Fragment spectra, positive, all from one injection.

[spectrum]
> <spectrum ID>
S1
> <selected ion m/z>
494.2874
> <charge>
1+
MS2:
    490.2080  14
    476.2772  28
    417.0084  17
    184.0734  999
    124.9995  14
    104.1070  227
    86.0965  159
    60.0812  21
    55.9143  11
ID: Ion formula C23H45NO8P+; adduct and structure open. Class: Glycerophospholipids. Elutes at 214 s.

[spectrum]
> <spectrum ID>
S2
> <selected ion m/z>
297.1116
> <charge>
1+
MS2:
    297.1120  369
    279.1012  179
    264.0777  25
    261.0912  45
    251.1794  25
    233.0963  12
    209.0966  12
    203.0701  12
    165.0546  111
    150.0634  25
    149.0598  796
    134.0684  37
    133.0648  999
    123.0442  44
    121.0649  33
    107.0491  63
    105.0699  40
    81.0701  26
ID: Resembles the [M+H-H2O]+ spectrum of Enterolactone (O=C1OCC(Cc2cccc(O)c2)C1Cc1cccc(O)c1, m/z 281.1172); the precursor differs by +O. Ion formula C18H17O4+. Reads as an extra oxygen (hydroxylated or oxidized form). Treat the relationship as a lead only. Elutes at 215 s.

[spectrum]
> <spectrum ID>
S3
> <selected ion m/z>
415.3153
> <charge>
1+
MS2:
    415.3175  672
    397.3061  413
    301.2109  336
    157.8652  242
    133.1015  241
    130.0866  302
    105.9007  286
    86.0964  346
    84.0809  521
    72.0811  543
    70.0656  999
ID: Ion C22H43N2O5+; neutral C22H42N2O5, RDBE 3; structure open. Elutes at 216 s.

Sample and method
Sample origin: Mus musculus
MS platform: Q Exactive
Social defeat: SHC
Treatment: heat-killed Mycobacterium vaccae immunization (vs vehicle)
Latitude and longitude as deposited: 40.10 N, 107.25 W
Method: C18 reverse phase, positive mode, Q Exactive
Strain: C57BL/6N
Setting: normal light:dark cycle
Material: feces
Time: day 62
Data set: ONR Primary - Stool
Accession: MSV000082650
